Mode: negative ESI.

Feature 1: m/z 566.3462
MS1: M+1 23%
strong (>30%): 281.248 [C18H33O2-] 506.325 [C25H49NO7P- (C2H4O2 lost)]
medium (5-30%): 69.888 69.892
weak (<5%): 77.908 286.704 531.247
Call: LPC 18:1, C26H52NO7P, [M+HCOO]-; lysophosphatidylcholine by its class-specific fragments. Retention 2.7 min. Collision energy 21.5.

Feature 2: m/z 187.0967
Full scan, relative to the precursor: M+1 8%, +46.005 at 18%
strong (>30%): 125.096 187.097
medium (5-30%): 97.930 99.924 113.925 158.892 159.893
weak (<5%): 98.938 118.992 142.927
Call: Not annotated. Retention 6.2 min. Collision energy 21.5.

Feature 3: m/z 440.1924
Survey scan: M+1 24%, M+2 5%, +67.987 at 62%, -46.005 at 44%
strong (>30%): 334.166 [C18H24NO5- (C3H6O4 lost)]
medium (5-30%): 394.187 [C20H28NO7- (CH2O2 lost)]
weak (<5%): 294.171
Call: The ion is C21H30NO9-. (p = 1.00). Retention 1.6 min. Collision energy 21.5.

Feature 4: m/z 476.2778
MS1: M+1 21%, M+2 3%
strong (>30%): 279.233 [C18H31O2- (C5H12NO5P lost)] 476.278 [precursor]
weak (<5%): 52.921 196.037 214.048
Call: Likely formula C23H44NO7P ([M-H]-, ion C23H43NO7P-). Likely class: Glycerophospholipids. (p = 1.00). Retention 2.1 min. Collision energy 21.5.

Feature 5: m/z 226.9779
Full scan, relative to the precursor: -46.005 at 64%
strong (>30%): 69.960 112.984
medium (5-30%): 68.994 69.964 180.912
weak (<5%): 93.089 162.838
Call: Not annotated. Retention 1.6 min. Collision energy 21.5.

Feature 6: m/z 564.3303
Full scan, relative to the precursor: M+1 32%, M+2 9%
strong (>30%): 279.233 [C18H31O2-] 504.309 [C25H47NO7P- (C2H4O2 lost)]
medium (5-30%): 56.036
weak (<5%): 70.895
Call: Level 3: LPC 18:2 | C26H50NO7P | [M+HCOO]-. The chain is known only by its carbons and double bonds. Retention 2.0 min. Collision energy 21.5.

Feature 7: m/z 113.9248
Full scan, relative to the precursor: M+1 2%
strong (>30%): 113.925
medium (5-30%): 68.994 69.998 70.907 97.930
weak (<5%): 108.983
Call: No confident match or formula. Retention 5.5 min. Collision energy 21.5.

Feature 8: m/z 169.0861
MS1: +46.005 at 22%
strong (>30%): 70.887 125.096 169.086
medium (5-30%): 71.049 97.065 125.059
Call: Not annotated. Retention 5.0 min. Collision energy 21.5.

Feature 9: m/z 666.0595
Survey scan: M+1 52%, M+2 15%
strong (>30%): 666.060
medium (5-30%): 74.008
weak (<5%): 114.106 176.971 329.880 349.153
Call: No confident match or formula. Retention 2.5 min. Collision energy 21.5.

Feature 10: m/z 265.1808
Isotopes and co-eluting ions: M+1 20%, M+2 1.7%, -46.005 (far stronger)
strong (>30%): 219.175 [C15H23O- (CH2O2 lost)]
Call: The ion is C16H25O3-. (p = 0.99). Retention 3.2 min. Collision energy 21.5.

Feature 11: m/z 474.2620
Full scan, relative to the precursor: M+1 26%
strong (>30%): 277.217 [C18H29O2- (C5H12NO5P lost)] 474.262 [precursor]
weak (<5%): 196.037 214.048 277.248
Call: [M-H]- of LPE 18:3, C23H42NO7P (rule-based lipid annotation). Double-bond position and branching are not determined. Retention 1.6 min. Collision energy 21.5.

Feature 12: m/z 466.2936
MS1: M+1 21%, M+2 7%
strong (>30%): 269.249 [C17H33O2- (C5H12NO5P lost)] 466.293 [precursor]
medium (5-30%): 196.037 [C5H11NO5P-]
weak (<5%): 81.957 140.011 269.226
Call: Lipid: LPE 17:0 (C22H46NO7P, [M-H]-). Retention 3.2 min. Collision energy 21.5.

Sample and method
Organism: Solanum lycopersicum
MS platform: Thermo Q Exactive Plus Orbitrap
Material: roots
Treatment: hypoxia (48 h waterlogging)
Method: C30 reversed phase, negative mode
Extract: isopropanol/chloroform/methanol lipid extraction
Strain: Moneymaker
This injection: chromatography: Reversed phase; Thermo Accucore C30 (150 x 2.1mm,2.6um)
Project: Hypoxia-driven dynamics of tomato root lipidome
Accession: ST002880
